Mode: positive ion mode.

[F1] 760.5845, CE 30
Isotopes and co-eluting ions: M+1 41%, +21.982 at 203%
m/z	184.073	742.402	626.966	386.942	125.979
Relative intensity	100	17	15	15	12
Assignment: Level 3: PC 34:1 | C42H82NO8P | [M+H]+. Only the total of carbons and double bonds is known. tR 3.5 min.
Annotated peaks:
184.073 C5H15NO4P+

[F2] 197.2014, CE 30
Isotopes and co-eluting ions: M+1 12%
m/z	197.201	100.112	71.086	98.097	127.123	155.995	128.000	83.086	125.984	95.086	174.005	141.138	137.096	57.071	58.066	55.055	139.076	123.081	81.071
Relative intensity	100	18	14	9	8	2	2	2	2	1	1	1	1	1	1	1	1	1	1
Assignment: Composition C12H25N2+; not identified further. tR 3.5 min.
Annotated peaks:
55.055 C4H7+
57.071 C4H9+
58.066 C3H8N+
71.086 C5H11+
81.071 C6H9+
83.086 C6H11+
95.086 C7H11+
98.097 C6H12N+ (loss of C6H13N)
100.112 C6H14N+ (loss of C6H11N)
127.123 C7H15N2+ (loss of C5H10)
141.138 C8H17N2+ (loss of C4H8)
197.201 precursor

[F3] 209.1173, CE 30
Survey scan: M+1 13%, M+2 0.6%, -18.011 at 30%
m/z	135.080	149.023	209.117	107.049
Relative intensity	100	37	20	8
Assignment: Composition C12H17O3+; not identified further. May be an in-source fragment. tR 3.6 min.
Annotated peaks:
107.049 C7H7O+
135.080 C9H11O+ (loss of C3H6O2)
209.117 precursor

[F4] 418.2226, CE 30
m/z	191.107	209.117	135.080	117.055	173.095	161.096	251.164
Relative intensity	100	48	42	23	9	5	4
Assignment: Ion C23H32NO6+, likely [M+NH4]+ of C23H28O6; structure open. Class: Benzene and substituted derivatives. tR 3.6 min.
Structure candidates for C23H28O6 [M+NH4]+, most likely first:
CC(=O)OCC(O)COc1ccc(C(C)(C)c2ccc(OCC3CO3)cc2)cc1: 48%
CC(=O)OC(CO)COc1ccc(C(C)(C)c2ccc(OCC3CO3)cc2)cc1 (in silico): 5%
other: 47%
Annotated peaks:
117.055 C5H9O3+
135.080 C9H11O+
161.096 C11H13O+
191.107 C12H15O2+
209.117 C12H17O3+
251.164 C15H23O3+

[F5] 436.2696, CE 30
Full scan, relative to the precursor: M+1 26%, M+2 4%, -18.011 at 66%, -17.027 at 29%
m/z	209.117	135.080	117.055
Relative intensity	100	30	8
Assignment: Composition C24H38NO6+; not identified further. Class: Benzene and substituted derivatives. tR 3.6 min.
Annotated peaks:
117.055 C5H9O3+
135.080 C9H11O+
209.117 C12H17O3+

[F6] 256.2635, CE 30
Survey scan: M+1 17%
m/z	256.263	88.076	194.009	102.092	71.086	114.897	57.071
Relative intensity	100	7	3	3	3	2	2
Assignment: Ion C16H34NO+, likely [M+H]+ of C16H33NO; structure open. Class: Fatty Acyls. tR 3.6 min.
Structure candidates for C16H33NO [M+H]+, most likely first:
Palmitamide, CCCCCCCCCCCCCCCC(N)=O: 30%
other: 70%
Annotated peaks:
57.071 C4H9+
71.086 C5H11+
88.076 C4H10NO+
102.092 C5H12NO+
256.263 precursor

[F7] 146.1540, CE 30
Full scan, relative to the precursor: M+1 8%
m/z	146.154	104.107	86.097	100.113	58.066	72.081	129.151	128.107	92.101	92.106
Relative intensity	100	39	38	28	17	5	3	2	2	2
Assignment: Ion C8H20NO+, likely [M+H]+ of C8H19NO; structure open. Class: Organonitrogen compounds. tR 3.6 min.
Structure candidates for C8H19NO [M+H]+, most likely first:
N-ethyl-N-propylpropan-1-amine oxide, CCC[N+]([O-])(CC)CCC: 31%
CCCC[N+](C)([O-])CCC (in silico): 6%
other: 63%
Annotated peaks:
58.066 C3H8N+ (loss of C5H12O)
72.081 C4H10N+ (loss of C4H10O)
86.097 C5H12N+ (loss of C3H8O)
100.113 C6H14N+ (loss of C2H6O)
104.107 C5H14NO+ (loss of C3H6)
146.154 precursor

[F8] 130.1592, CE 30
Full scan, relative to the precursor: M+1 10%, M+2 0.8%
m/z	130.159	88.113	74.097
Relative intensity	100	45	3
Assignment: Composition C8H20N+; not identified further. Class: Organonitrogen compounds. tR 3.6 min.
Annotated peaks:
74.097 C4H12N+ (loss of C4H8)
88.113 C5H14N+ (loss of C3H6)
130.159 precursor

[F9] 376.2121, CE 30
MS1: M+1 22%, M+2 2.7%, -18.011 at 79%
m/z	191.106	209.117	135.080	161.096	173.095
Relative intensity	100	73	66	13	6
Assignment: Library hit: Bisphenol A (2,3-dihydroxypropyl) glycidyl ether; C21H26O5; [M+NH4]+; c1cc(C(C)(C)c2ccc(OCC3CO3)cc2)ccc1OCC(O)CO. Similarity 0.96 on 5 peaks. tR 3.6 min.
Annotated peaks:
135.080 C9H11O+
161.096 C11H13O+
191.106 C12H15O2+ (piece *C(C)(C)c1ccc(OCC2CO2)cc1)
209.117 C12H17O3+ (piece *C(C)(C)c1ccc(OCC(O)CO)cc1)

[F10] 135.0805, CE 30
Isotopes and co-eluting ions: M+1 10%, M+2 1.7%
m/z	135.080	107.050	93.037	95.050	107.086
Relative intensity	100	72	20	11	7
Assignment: Composition C9H11O+; not identified further. Class: Phenol ethers. tR 3.6 min.
Annotated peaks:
95.050 C6H7O+ (loss of C3H4)
107.050 C7H7O+ (loss of C2H4)
107.086 C8H11+ (loss of CO)
135.080 precursor

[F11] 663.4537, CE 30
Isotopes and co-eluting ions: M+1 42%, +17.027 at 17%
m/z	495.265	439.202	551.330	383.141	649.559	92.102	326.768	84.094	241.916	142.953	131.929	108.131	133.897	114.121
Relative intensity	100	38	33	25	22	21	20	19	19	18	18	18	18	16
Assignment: Composition C42H64O4P+; not identified further. tR 3.6 min.
Structure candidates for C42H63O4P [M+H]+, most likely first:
Tris(2,4-di-tert-butylphenyl)phosphate, CC(C)(C)c1ccc(OP(=O)(Oc2ccc(C(C)(C)C)cc2C(C)(C)C)Oc2ccc(C(C)(C)C)cc2C(C)(C)C)c(C(C)(C)C)c1: 16%
other: 84%
Annotated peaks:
142.953 C4O4P+
383.141 C22H24O4P+
495.265 C30H40O4P+
551.330 C34H48O4P+

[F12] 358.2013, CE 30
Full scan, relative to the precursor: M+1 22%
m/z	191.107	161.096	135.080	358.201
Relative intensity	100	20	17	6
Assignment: Composition C21H28NO4+; not identified further. Class: Benzene and substituted derivatives. tR 3.6 min.
Annotated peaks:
135.080 C9H11O+
161.096 C11H13O+
191.107 C12H15O2+
358.201 precursor

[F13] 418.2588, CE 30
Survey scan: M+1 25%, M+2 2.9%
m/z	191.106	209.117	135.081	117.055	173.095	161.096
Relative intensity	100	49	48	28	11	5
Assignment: Ion C24H36NO5+, likely [M+NH4]+ of C24H32O5; structure open. Class: Benzene and substituted derivatives. tR 3.6 min.
Structure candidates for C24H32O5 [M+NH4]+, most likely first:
CCCOCC(O)COc1ccc(C(C)(C)c2ccc(OCC3CO3)cc2)cc1: 27%
CC(C)OCC(O)COc1ccc(C(C)(C)c2ccc(OCC3CO3)cc2)cc1 (in silico): 16%
other: 57%
Annotated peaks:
117.055 C5H9O3+
135.081 C9H11O+
161.096 C11H13O+
191.106 C12H15O2+
209.117 C12H17O3+

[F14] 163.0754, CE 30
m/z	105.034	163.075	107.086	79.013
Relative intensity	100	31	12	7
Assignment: Composition C10H11O2+; not identified further. tR 3.7 min.
Structure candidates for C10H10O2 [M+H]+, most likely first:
1-hexa-1,3,5-triynoxybutan-2-ol, C#CC#CC#COCC(O)CC: 26%
Allyl benzoate, C=CCOC(=O)c1ccccc1: 13%
1-(7-methoxycyclohepta-1,3,4,6-tetraen-1-yl)ethanone, COC1=CC=C=CC=C1C(C)=O: 12%
other: 49%
Annotated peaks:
105.034 C7H5O+ (loss of C3H6O)
107.086 C8H11+ (loss of C2O2)
163.075 precursor

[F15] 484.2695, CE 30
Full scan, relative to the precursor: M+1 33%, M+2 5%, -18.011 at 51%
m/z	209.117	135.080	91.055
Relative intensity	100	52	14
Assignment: Ion C28H38NO6+, likely [M+NH4]+ of C28H34O6; structure open. Class: Benzene and substituted derivatives. tR 3.7 min.
Structure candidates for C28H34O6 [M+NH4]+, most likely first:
CC(C)(c1ccc(OCC(O)CO)cc1)c1ccc(OCC(O)COCc2ccccc2)cc1 (in silico): 22%
other: 78%
Annotated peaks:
91.055 C7H7+
135.080 C9H11O+
209.117 C12H17O3+

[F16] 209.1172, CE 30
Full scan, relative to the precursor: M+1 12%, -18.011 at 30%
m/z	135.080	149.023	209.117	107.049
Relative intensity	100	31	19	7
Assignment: Composition C12H17O3+; not identified further. May be an in-source fragment. tR 3.7 min.
Annotated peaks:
107.049 C7H7O+
135.080 C9H11O+ (loss of C3H6O2)
209.117 precursor

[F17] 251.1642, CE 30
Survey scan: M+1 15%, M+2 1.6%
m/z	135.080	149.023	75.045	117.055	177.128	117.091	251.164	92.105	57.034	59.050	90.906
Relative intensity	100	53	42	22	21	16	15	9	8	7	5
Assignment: Composition C15H23O3+; not identified further. May be an in-source fragment. tR 3.7 min.
Annotated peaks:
57.034 C3H5O+
59.050 C3H7O+
75.045 C3H7O2+
117.055 C5H9O3+
117.091 C6H13O2+
135.080 C9H11O+
177.128 C12H17O+ (loss of C3H6O2)
251.164 precursor

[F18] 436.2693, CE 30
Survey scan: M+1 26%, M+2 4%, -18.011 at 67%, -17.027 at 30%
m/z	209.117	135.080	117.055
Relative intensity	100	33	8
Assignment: Composition C24H38NO6+; not identified further. Class: Benzene and substituted derivatives. tR 3.7 min.
Annotated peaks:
117.055 C5H9O3+
135.080 C9H11O+
209.117 C12H17O3+

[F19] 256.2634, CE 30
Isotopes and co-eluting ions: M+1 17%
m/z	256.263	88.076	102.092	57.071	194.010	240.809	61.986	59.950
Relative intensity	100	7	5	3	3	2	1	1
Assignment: Ion C16H34NO+, likely [M+H]+ of C16H33NO; structure open. tR 3.7 min.
Structure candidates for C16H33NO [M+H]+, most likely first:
Palmitamide, CCCCCCCCCCCCCCCC(N)=O: 21%
4-Dodecylmorpholine, CCCCCCCCCCCCN1CCOCC1: 4%
other: 75%
Annotated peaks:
57.071 C4H9+
88.076 C4H10NO+
102.092 C5H12NO+
256.263 precursor

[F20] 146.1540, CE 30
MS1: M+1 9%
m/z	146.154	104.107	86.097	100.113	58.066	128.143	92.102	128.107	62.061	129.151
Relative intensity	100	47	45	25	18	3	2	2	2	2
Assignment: Ion C8H20NO+, likely [M+H]+ of C8H19NO; structure open. Class: Organonitrogen compounds. tR 3.7 min.
Structure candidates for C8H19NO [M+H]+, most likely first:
N-ethyl-N-propylpropan-1-amine oxide, CCC[N+]([O-])(CC)CCC: 31%
CCCC[N+](C)([O-])CCC (in silico): 6%
other: 63%
Annotated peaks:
58.066 C3H8N+ (loss of C5H12O)
62.061 C2H8NO+ (loss of C6H12)
86.097 C5H12N+ (loss of C3H8O)
100.113 C6H14N+ (loss of C2H6O)
104.107 C5H14NO+ (loss of C3H6)
128.143 C8H18N+ (loss of H2O)
146.154 precursor

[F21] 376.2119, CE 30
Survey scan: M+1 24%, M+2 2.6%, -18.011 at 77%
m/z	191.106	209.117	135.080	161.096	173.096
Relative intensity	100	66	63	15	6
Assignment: Level 2: Bisphenol A (2,3-dihydroxypropyl) glycidyl ether | C21H26O5 | [M+NH4]+ | c1cc(OCC(O)CO)ccc1C(C)(C)c1ccc(OCC2CO2)cc1. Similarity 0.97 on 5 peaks. tR 3.7 min.
Annotated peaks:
135.080 C9H11O+
161.096 C11H13O+
173.096 C12H13O+
191.106 C12H15O2+ (piece *C(C)(C)c1ccc(OCC2CO2)cc1)
209.117 C12H17O3+ (piece *C(C)(C)c1ccc(OCC(O)CO)cc1)

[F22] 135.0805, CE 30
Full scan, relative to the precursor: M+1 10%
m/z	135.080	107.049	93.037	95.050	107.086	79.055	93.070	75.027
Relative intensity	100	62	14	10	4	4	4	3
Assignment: Composition C9H11O+; not identified further. Class: Phenol ethers. tR 3.8 min.
Annotated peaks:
79.055 C6H7+ (loss of C3H4O)
93.070 C7H9+ (loss of C2H2O)
95.050 C6H7O+ (loss of C3H4)
107.049 C7H7O+ (loss of C2H4)
107.086 C8H11+ (loss of CO)
135.080 precursor

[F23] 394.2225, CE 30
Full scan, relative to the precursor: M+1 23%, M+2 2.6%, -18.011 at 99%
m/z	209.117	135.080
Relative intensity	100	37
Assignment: [M+NH4]+ of C21H28O6: Bisphenol A bis(2,3-dihydroxypropyl) ether, CC(C)(c1ccc(OCC(O)CO)cc1)c1ccc(OCC(O)CO)cc1. Class: Benzene and substituted derivatives. tR 3.8 min.
Structure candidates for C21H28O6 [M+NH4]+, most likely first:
Bisphenol A bis(2,3-dihydroxypropyl) ether, CC(C)(c1ccc(OCC(O)CO)cc1)c1ccc(OCC(O)CO)cc1: 93%
other: 7%
Annotated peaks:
135.080 C9H11O+
209.117 C12H17O3+ (piece *C(C)(C)c1ccc(OCC(O)CO)cc1)

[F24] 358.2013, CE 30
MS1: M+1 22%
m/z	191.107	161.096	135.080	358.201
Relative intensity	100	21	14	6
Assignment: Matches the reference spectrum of Bisphenol A diglycidyl ether. Formula C21H24O4, ion [M+NH4]+, structure CC(C)(c1ccc(OCC2CO2)cc1)c1ccc(OCC2CO2)cc1. Isomers are not excluded. Class: Benzenoids / Benzene and substituted derivatives. tR 3.8 min.
Annotated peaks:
135.080 C9H11O+
161.096 C11H13O+
191.107 C12H15O2+ (piece *C(C)(C)c1ccc(OCC2CO2)cc1)
358.201 precursor

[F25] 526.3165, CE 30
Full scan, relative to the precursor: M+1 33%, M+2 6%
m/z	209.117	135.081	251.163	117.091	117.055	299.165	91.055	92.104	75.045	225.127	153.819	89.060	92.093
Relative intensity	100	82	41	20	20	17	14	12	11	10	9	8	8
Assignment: Ion C31H44NO6+, likely [M+NH4]+ of C31H40O6; structure open. Class: Benzene and substituted derivatives. tR 3.8 min.
Structure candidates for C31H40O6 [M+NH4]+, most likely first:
CC(C)OCC(O)COc1ccc(C(C)(C)c2ccc(OCC(O)COCc3ccccc3)cc2)cc1 (in silico): 21%
other: 79%
Annotated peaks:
75.045 C3H7O2+
91.055 C7H7+
117.055 C5H9O3+
117.091 C6H13O2+
135.081 C9H11O+
209.117 C12H17O3+
299.165 C19H23O3+

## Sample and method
Organism: Homo sapiens
Acquired on: Thermo Q Exactive Orbitrap
Material: cultured CD34+-derived reticulocytes
Extract: MeOH:MeCN:H2O (5:3:2)
Method: lipidomics, positive mode
Title: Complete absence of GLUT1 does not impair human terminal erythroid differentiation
